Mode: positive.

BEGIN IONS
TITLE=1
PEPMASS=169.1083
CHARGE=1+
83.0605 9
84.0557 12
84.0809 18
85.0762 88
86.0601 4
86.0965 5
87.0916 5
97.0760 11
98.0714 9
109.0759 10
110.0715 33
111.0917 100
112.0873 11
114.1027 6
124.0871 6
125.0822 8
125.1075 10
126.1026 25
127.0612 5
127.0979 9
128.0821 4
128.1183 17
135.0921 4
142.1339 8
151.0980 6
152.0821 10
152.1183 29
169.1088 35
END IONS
Composition C7H13N4O+; not identified further. Retention 682 s.
Assigned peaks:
83.0605: C4H7N2+ loss of C3H6N2O
84.0557: C3H6N3+ loss of C4H7NO
84.0809: C5H10N+ loss of C2H3N3O
85.0762: C4H9N2+ loss of C3H4N2O
86.0601: C4H8NO+ loss of C3H5N3
86.0965: C5H12N+ loss of C2HN3O
87.0916: C4H11N2+ loss of C3H2N2O
97.0760: C5H9N2+ loss of C2H4N2O
98.0714: C4H8N3+ loss of C3H5NO
109.0759: C6H9N2+ loss of CH4N2O
110.0715: C5H8N3+ loss of C2H5NO
111.0917: C6H11N2+ loss of CH2N2O
112.0873: C5H10N3+ loss of C2H3NO
114.1027: C5H12N3+ loss of C2HNO
124.0871: C6H10N3+ loss of CH3NO
125.0822: C5H9N4+ loss of C2H4O
126.1026: C6H12N3+ loss of HNCO
127.0612: C4H7N4O+ loss of C3H6
127.0979: C5H11N4+ loss of C2H2O
128.0821: C5H10N3O+ loss of C2H3N
151.0980: C7H11N4+ loss of H2O
152.0821: C7H10N3O+ loss of NH3
169.1088: precursor

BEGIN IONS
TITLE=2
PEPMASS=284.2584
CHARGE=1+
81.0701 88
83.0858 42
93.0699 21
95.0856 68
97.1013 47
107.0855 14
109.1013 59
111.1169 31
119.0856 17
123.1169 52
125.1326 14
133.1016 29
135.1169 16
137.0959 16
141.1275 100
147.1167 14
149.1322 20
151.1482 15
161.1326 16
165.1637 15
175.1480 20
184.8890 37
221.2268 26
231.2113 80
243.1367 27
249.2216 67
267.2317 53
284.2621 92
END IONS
Composition C17H34NO2+; not identified further. Retention 620 s.
Assigned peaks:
81.0701: C6H9+
83.0858: C6H11+
93.0699: C7H9+ loss of C10H25NO2
95.0856: C7H11+ loss of C10H23NO2
97.1013: C7H13+ loss of C10H21NO2
107.0855: C8H11+ loss of C9H23NO2
109.1013: C8H13+ loss of C9H21NO2
111.1169: C8H15+ loss of C9H19NO2
119.0856: C9H11+ loss of C8H23NO2
123.1169: C9H15+ loss of C8H19NO2
125.1326: C9H17+ loss of C8H17NO2
133.1016: C10H13+ loss of C7H21NO2
135.1169: C10H15+ loss of C7H19NO2
137.0959: C9H13O+ loss of C8H21NO
141.1275: C9H17O+ loss of C8H17NO
147.1167: C11H15+ loss of C6H19NO2
149.1322: C11H17+ loss of C6H17NO2
151.1482: C11H19+ loss of C6H15NO2
165.1637: C12H21+ loss of C5H13NO2
221.2268: C16H29+ loss of CH5NO2
231.2113: C17H27+ loss of 2 H2O + NH3
249.2216: C17H29O+ loss of H2O + NH3
267.2317: C17H31O2+ loss of NH3

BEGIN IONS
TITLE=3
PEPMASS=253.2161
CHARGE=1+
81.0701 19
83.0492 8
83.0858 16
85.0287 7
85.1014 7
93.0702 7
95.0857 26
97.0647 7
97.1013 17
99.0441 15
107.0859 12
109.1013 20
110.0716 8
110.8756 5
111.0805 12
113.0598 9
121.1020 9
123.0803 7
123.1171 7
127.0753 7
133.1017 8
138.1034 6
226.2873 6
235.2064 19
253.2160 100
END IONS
Composition C16H29O2+; not identified further. Retention 662 s.
Assigned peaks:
81.0701: C6H9+ loss of C10H20O2
83.0492: C5H7O+ loss of C11H22O
83.0858: C6H11+ loss of C10H18O2
85.0287: C4H5O2+ loss of C12H24
85.1014: C6H13+ loss of C10H16O2
93.0702: C7H9+ loss of C9H20O2
95.0857: C7H11+ loss of C9H18O2
97.0647: C6H9O+ loss of C10H20O
97.1013: C7H13+ loss of C9H16O2
99.0441: C5H7O2+ loss of C11H22
107.0859: C8H11+ loss of C8H18O2
109.1013: C8H13+ loss of C8H16O2
111.0805: C7H11O+ loss of C9H18O
113.0598: C6H9O2+ loss of C10H20
121.1020: C9H13+ loss of C7H16O2
123.0803: C8H11O+ loss of C8H18O
123.1171: C9H15+ loss of C7H14O2
127.0753: C7H11O2+ loss of C9H18
133.1017: C10H13+ loss of C6H16O2
235.2064: C16H27O+ loss of H2O
253.2160: precursor

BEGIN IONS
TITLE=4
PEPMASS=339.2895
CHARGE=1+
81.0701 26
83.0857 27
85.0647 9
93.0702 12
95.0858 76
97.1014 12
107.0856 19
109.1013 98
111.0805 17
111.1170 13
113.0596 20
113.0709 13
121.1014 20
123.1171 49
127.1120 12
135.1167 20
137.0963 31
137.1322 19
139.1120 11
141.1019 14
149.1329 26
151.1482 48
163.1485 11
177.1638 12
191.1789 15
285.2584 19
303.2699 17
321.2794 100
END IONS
Composition C21H39O3+; not identified further. Retention 650 s.
Assigned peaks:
81.0701: C6H9+
83.0857: C6H11+
85.0647: C5H9O+
93.0702: C7H9+
95.0858: C7H11+
97.1014: C7H13+
107.0856: C8H11+
109.1013: C8H13+
111.0805: C7H11O+
111.1170: C8H15+
113.0596: C6H9O2+
121.1014: C9H13+
123.1171: C9H15+
127.1120: C8H15O+
135.1167: C10H15+
137.0963: C9H13O+
137.1322: C10H17+
139.1120: C9H15O+
149.1329: C11H17+ loss of C10H22O3
151.1482: C11H19+ loss of C10H20O3
163.1485: C12H19+ loss of C9H20O3
177.1638: C13H21+ loss of C8H18O3
191.1789: C14H23+ loss of C7H16O3
285.2584: C21H33+ loss of 3 H2O
321.2794: C21H37O2+ loss of H2O

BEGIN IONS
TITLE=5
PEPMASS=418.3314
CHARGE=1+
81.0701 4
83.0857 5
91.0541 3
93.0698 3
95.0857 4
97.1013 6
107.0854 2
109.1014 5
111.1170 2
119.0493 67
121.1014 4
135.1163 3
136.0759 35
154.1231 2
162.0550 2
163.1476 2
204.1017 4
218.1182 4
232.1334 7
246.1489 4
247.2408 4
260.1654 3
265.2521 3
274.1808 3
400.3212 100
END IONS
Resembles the [M+H]+ spectrum of 3-hydroxyoctadecanoyl phenethylamine (CCCCCCCCCCCCCCCC(O)CC(=O)NCCc1ccccc1, m/z 404.3523); the precursor differs by +O -H2. Ion C26H44NO3+, neutral C26H43NO3. Reads as CH2 oxidized to a carbonyl. The scaffold is a hypothesis. Retention 646 s.
Assigned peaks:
81.0701: C6H9+
83.0857: C6H11+
93.0698: C7H9+
95.0857: C7H11+
97.1013: C7H13+
109.1014: C8H13+
111.1170: C8H15+
119.0493: C8H7O+
121.1014: C9H13+
135.1163: C10H15+
136.0759: C8H10NO+
162.0550: C9H8NO2+
204.1017: C12H14NO2+
218.1182: C13H16NO2+
232.1334: C14H18NO2+ loss of C12H26O
246.1489: C15H20NO2+ loss of C11H24O
260.1654: C16H22NO2+ loss of C10H22O
265.2521: C18H33O+ loss of C8H11NO2
400.3212: C26H42NO2+ loss of H2O

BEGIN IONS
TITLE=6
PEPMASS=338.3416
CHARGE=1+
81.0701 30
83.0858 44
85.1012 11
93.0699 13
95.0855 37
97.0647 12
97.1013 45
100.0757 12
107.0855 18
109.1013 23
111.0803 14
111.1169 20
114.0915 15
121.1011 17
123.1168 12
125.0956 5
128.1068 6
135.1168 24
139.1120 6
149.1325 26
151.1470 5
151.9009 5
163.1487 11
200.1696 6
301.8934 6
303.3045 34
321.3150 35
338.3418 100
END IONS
Composition C22H44NO+; not identified further. Likely class: Fatty Acyls. Retention 692 s.
Assigned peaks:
81.0701: C6H9+
83.0858: C6H11+
85.1012: C6H13+
93.0699: C7H9+
95.0855: C7H11+
97.0647: C6H9O+
97.1013: C7H13+
100.0757: C5H10NO+
107.0855: C8H11+
109.1013: C8H13+
111.0803: C7H11O+
111.1169: C8H15+
114.0915: C6H12NO+
121.1011: C9H13+
123.1168: C9H15+
125.0956: C8H13O+
128.1068: C7H14NO+
135.1168: C10H15+
139.1120: C9H15O+ loss of C13H29N
149.1325: C11H17+ loss of C11H27NO
163.1487: C12H19+ loss of C10H25NO
303.3045: C22H39+ loss of H2O + NH3
321.3150: C22H41O+ loss of NH3
338.3418: precursor

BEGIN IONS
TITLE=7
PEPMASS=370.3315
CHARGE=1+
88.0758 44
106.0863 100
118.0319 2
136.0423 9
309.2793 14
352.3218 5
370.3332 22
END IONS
[M+H]+ of FA 18:1 amide of diethanolamine, C22H43NO3. Retention 663 s.
Assigned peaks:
88.0758: C4H10NO+
106.0863: C4H12NO2+
309.2793: C20H37O2+ loss of C2H7NO
352.3218: C22H42NO2+ loss of H2O
370.3332: precursor

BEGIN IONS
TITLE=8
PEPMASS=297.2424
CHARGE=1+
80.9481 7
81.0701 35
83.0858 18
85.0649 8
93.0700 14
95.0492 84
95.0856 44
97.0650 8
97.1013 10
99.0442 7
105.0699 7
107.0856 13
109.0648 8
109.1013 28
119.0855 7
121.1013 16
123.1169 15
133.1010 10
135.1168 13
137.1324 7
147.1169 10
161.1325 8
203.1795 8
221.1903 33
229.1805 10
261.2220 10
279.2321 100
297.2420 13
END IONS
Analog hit: FA 18:2 | [M+H-H2O]+ | delta +34.0055 | +H2O2. Ion formula C18H33O3+. The scaffold is a hypothesis. Retention 624 s.
Assigned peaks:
81.0701: C6H9+
83.0858: C6H11+
85.0649: C5H9O+
93.0700: C7H9+
95.0856: C7H11+
97.0650: C6H9O+
97.1013: C7H13+
105.0699: C8H9+ loss of C10H24O3
107.0856: C8H11+ loss of C10H22O3
109.1013: C8H13+ loss of C10H20O3
119.0855: C9H11+ loss of C9H22O3
121.1013: C9H13+ loss of C9H20O3
123.1169: C9H15+ loss of C9H18O3
133.1010: C10H13+ loss of C8H20O3
135.1168: C10H15+ loss of C8H18O3
137.1324: C10H17+ loss of C8H16O3
147.1169: C11H15+ loss of C7H18O3
161.1325: C12H17+ loss of C6H16O3
203.1795: C15H23+ loss of C3H10O3
279.2321: C18H31O2+ loss of H2O
297.2420: precursor

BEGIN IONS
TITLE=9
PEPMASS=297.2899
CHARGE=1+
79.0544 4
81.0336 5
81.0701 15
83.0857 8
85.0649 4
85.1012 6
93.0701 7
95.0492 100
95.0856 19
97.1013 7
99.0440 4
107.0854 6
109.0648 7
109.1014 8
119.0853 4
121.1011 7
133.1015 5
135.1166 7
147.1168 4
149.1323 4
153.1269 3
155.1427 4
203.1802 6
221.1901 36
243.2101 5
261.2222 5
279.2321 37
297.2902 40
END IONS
Composition C18H37N2O+; not identified further. This ion alone may not settle the call. Retention 642 s.
Assigned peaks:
81.0336: C5H5O+
81.0701: C6H9+
83.0857: C6H11+
85.0649: C5H9O+
85.1012: C6H13+
93.0701: C7H9+
95.0492: C6H7O+
95.0856: C7H11+
97.1013: C7H13+
107.0854: C8H11+ loss of C10H26N2O
109.0648: C7H9O+ loss of C11H28N2
109.1014: C8H13+ loss of C10H24N2O
121.1011: C9H13+ loss of C9H24N2O
133.1015: C10H13+ loss of C8H24N2O
135.1166: C10H15+ loss of C8H22N2O
147.1168: C11H15+ loss of C7H22N2O
155.1427: C10H19O+ loss of C8H18N2
297.2902: precursor

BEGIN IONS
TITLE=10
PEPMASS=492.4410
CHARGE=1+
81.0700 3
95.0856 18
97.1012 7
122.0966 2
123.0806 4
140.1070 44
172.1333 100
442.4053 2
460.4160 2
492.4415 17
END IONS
Composition C31H58NO3+; not identified further. Retention 670 s.
Assigned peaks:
95.0856: C7H11+
97.1012: C7H13+
123.0806: C8H11O+
140.1070: C8H14NO+
172.1333: C9H18NO2+
492.4415: precursor

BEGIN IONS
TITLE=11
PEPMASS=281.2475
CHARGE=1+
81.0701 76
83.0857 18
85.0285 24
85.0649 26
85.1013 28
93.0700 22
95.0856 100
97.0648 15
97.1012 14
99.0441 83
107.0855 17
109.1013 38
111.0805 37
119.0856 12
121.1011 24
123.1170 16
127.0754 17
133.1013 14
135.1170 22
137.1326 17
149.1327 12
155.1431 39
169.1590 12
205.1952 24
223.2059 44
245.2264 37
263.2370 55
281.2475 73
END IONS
Composition C18H33O2+; not identified further. Retention 629 s.
Assigned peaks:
81.0701: C6H9+
83.0857: C6H11+ loss of C12H22O2
85.0285: C4H5O2+ loss of C14H28
85.0649: C5H9O+ loss of C13H24O
85.1013: C6H13+ loss of C12H20O2
93.0700: C7H9+ loss of C11H24O2
95.0856: C7H11+ loss of C11H22O2
97.0648: C6H9O+ loss of C12H24O
97.1012: C7H13+ loss of C11H20O2
99.0441: C5H7O2+ loss of C13H26
107.0855: C8H11+ loss of C10H22O2
109.1013: C8H13+ loss of C10H20O2
111.0805: C7H11O+ loss of C11H22O
119.0856: C9H11+ loss of C9H22O2
121.1011: C9H13+ loss of C9H20O2
123.1170: C9H15+ loss of C9H18O2
127.0754: C7H11O2+ loss of C11H22
133.1013: C10H13+ loss of C8H20O2
135.1170: C10H15+ loss of C8H18O2
137.1326: C10H17+ loss of C8H16O2
149.1327: C11H17+ loss of C7H16O2
155.1431: C10H19O+ loss of C8H14O
169.1590: C11H21O+ loss of C7H12O
205.1952: C15H25+ loss of C3H8O2
223.2059: C15H27O+ loss of C3H6O
245.2264: C18H29+ loss of 2 H2O
263.2370: C18H31O+ loss of H2O
281.2475: precursor

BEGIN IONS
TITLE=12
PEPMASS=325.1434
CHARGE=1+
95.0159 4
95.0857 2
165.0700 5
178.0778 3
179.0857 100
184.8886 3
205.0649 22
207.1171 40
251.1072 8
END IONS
C20H21O4+; most likely C20H20O4 as [M+H]+. No structure assigned. Retention 622 s.
Possible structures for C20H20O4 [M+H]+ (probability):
ethyl 9-(2-ethoxy-2-oxoethyl)fluorene-9-carboxylate, CCOC(=O)CC1(C(=O)OCC)c2ccccc2-c2ccccc21, p=0.30
CCOC(=O)C1(C(=O)OCC)Cc2ccccc2-c2ccccc21 (in silico), p=0.08
diethyl 2-(9H-fluoren-9-yl)propanedioate, CCOC(=O)C(C(=O)OCC)C1c2ccccc2-c2ccccc21, p=0.07
something else, p=0.55
Assigned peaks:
165.0700: C13H9+ loss of C7H12O4
179.0857: C14H11+ loss of C6H10O4
205.0649: C15H9O+ loss of C5H12O3
207.1171: C16H15+ loss of C4H6O4
251.1072: C17H15O2+ loss of C3H6O2

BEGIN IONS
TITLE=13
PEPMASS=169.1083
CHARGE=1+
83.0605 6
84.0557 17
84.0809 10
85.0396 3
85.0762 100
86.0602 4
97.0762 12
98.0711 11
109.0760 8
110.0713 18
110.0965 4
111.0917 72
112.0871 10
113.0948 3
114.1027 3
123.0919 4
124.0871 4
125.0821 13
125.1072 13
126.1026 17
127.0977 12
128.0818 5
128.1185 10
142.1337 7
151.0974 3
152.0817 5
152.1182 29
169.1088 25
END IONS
Composition C7H13N4O+; not identified further. Retention 780 s.
Assigned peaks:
83.0605: C4H7N2+ loss of C3H6N2O
84.0557: C3H6N3+ loss of C4H7NO
84.0809: C5H10N+ loss of C2H3N3O
85.0762: C4H9N2+ loss of C3H4N2O
86.0602: C4H8NO+ loss of C3H5N3
97.0762: C5H9N2+ loss of C2H4N2O
98.0711: C4H8N3+ loss of C3H5NO
109.0760: C6H9N2+ loss of CH4N2O
110.0713: C5H8N3+ loss of C2H5NO
111.0917: C6H11N2+ loss of CH2N2O
112.0871: C5H10N3+ loss of C2H3NO
125.0821: C5H9N4+ loss of C2H4O
126.1026: C6H12N3+ loss of HNCO
127.0977: C5H11N4+ loss of C2H2O
128.0818: C5H10N3O+ loss of C2H3N
152.0817: C7H10N3O+ loss of NH3
169.1088: precursor

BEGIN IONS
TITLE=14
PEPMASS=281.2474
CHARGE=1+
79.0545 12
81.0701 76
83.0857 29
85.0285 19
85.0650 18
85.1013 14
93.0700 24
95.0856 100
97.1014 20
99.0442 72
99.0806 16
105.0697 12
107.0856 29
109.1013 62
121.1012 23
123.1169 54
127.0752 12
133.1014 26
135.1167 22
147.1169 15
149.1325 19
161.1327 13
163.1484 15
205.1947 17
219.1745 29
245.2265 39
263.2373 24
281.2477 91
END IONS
Composition C18H33O2+; not identified further. Likely class: Fatty Acyls. Retention 605 s.
Assigned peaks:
79.0545: C6H7+
81.0701: C6H9+
83.0857: C6H11+ loss of C12H22O2
85.0285: C4H5O2+ loss of C14H28
85.0650: C5H9O+ loss of C13H24O
85.1013: C6H13+ loss of C12H20O2
93.0700: C7H9+ loss of C11H24O2
95.0856: C7H11+ loss of C11H22O2
97.1014: C7H13+ loss of C11H20O2
99.0442: C5H7O2+ loss of C13H26
99.0806: C6H11O+ loss of C12H22O
105.0697: C8H9+ loss of C10H24O2
107.0856: C8H11+ loss of C10H22O2
109.1013: C8H13+ loss of C10H20O2
121.1012: C9H13+ loss of C9H20O2
123.1169: C9H15+ loss of C9H18O2
127.0752: C7H11O2+ loss of C11H22
133.1014: C10H13+ loss of C8H20O2
135.1167: C10H15+ loss of C8H18O2
147.1169: C11H15+ loss of C7H18O2
149.1325: C11H17+ loss of C7H16O2
163.1484: C12H19+ loss of C6H14O2
205.1947: C15H25+ loss of C3H8O2
219.1745: C15H23O+ loss of C3H10O
245.2265: C18H29+ loss of 2 H2O
263.2373: C18H31O+ loss of H2O
281.2477: precursor

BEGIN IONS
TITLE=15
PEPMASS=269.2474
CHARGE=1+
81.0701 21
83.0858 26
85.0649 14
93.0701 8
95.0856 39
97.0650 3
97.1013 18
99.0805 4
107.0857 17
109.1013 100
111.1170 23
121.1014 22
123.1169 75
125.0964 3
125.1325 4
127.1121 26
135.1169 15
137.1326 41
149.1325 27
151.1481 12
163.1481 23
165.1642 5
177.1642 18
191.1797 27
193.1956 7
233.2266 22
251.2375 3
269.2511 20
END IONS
C17H33O2+; most likely C17H32O2 as [M+H]+. No structure assigned. Retention 636 s.
Assigned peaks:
81.0701: C6H9+ loss of C11H24O2
83.0858: C6H11+ loss of C11H22O2
85.0649: C5H9O+ loss of C12H24O
93.0701: C7H9+ loss of C10H24O2
95.0856: C7H11+ loss of C10H22O2
97.1013: C7H13+ loss of C10H20O2
99.0805: C6H11O+ loss of C11H22O
107.0857: C8H11+ loss of C9H22O2
109.1013: C8H13+ loss of C9H20O2
111.1170: C8H15+ loss of C9H18O2
121.1014: C9H13+ loss of C8H20O2
123.1169: C9H15+ loss of C8H18O2
127.1121: C8H15O+ loss of C9H18O
135.1169: C10H15+ loss of C7H18O2
137.1326: C10H17+ loss of C7H16O2
151.1481: C11H19+ loss of C6H14O2
165.1642: C12H21+ loss of C5H12O2
191.1797: C14H23+ loss of C3H10O2
193.1956: C14H25+ loss of C3H8O2
233.2266: C17H29+ loss of 2 H2O

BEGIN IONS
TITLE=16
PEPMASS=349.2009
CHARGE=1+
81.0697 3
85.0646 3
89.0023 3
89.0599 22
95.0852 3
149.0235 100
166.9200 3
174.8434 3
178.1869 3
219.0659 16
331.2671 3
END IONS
C20H29O5+; most likely C20H28O5 as [M+H]+. No structure assigned. Likely class: Benzene and substituted derivatives. Retention 649 s.
Assigned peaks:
149.0235: C8H5O3+
219.0659: C12H11O4+ loss of C8H18O

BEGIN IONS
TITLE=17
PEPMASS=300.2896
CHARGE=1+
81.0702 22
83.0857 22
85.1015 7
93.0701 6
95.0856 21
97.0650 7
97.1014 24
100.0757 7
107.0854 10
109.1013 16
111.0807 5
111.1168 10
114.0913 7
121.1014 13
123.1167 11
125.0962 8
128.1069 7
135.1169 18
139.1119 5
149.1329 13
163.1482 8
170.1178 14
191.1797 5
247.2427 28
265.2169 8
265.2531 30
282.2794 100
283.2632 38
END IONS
Composition C18H38NO2+; not identified further. Retention 620 s.
Assigned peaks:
81.0702: C6H9+
83.0857: C6H11+
85.1015: C6H13+
93.0701: C7H9+
95.0856: C7H11+
97.0650: C6H9O+
97.1014: C7H13+
107.0854: C8H11+ loss of C10H27NO2
109.1013: C8H13+ loss of C10H25NO2
111.0807: C7H11O+ loss of C11H27NO
111.1168: C8H15+ loss of C10H23NO2
121.1014: C9H13+ loss of C9H25NO2
123.1167: C9H15+ loss of C9H23NO2
125.0962: C8H13O+ loss of C10H25NO
135.1169: C10H15+ loss of C8H23NO2
139.1119: C9H15O+ loss of C9H23NO
149.1329: C11H17+ loss of C7H21NO2
163.1482: C12H19+ loss of C6H19NO2
247.2427: C18H31+ loss of 2 H2O + NH3
265.2531: C18H33O+ loss of H2O + NH3
282.2794: C18H36NO+ loss of H2O
283.2632: C18H35O2+ loss of NH3

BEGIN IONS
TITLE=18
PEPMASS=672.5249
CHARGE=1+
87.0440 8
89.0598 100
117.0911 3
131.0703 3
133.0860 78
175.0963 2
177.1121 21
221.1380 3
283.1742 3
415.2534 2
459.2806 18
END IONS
C34H74NO11+; most likely C34H70O11 as [M+NH4]+. No structure assigned. Likely class: Organooxygen compounds. Retention 677 s.
Possible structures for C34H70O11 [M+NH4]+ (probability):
CCCCCCCCCCCCCCOCCOCCOCCOCCOCCOCCOCCOCCOCCOCCO, p=0.28
CCCCCCCCCCCCC(C)OCCOCCOCCOCCOCCOCCOCCOCCOCCOCCO (in silico), p=0.05
something else, p=0.67
Assigned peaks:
87.0440: C4H7O2+
89.0598: C4H9O2+
133.0860: C6H13O3+
177.1121: C8H17O4+
459.2806: C20H43O11+

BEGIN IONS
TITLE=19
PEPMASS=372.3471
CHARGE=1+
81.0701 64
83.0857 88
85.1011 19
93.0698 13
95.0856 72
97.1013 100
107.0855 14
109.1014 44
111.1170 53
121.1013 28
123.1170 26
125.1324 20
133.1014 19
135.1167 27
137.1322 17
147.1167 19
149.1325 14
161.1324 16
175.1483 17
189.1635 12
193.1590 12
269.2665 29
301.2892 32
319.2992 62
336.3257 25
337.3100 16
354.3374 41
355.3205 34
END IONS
Composition C22H46NO3+; not identified further. Retention 633 s.
Assigned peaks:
81.0701: C6H9+
83.0857: C6H11+
85.1011: C6H13+
93.0698: C7H9+
95.0856: C7H11+
97.1013: C7H13+
107.0855: C8H11+
109.1014: C8H13+
111.1170: C8H15+
121.1013: C9H13+
123.1170: C9H15+
125.1324: C9H17+
133.1014: C10H13+
135.1167: C10H15+
137.1322: C10H17+
147.1167: C11H15+
149.1325: C11H17+
161.1324: C12H17+
175.1483: C13H19+ loss of C9H27NO3
189.1635: C14H21+ loss of C8H25NO3
193.1590: C13H21O+ loss of C9H25NO2
301.2892: C22H37+ loss of H9NO3
319.2992: C22H39O+ loss of 2 H2O + NH3
336.3257: C22H42NO+ loss of 2 H2O
337.3100: C22H41O2+ loss of H2O + NH3
354.3374: C22H44NO2+ loss of H2O
355.3205: C22H43O3+ loss of NH3

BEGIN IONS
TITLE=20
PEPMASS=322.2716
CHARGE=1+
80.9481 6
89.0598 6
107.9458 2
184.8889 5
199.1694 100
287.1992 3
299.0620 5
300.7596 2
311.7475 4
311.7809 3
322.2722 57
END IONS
Composition C18H37NNaO2+; not identified further. This ion alone may not settle the call. Retention 621 s.
Assigned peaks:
199.1694: C12H23O2+ loss of C6H14NNa
322.2722: precursor

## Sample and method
Mass spectrometer: Q Exactive
Study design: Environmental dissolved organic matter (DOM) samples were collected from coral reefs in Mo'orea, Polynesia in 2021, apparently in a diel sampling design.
Run details: run type: blank
Dataset: Moorea2021 Diel PearlJam Recharge
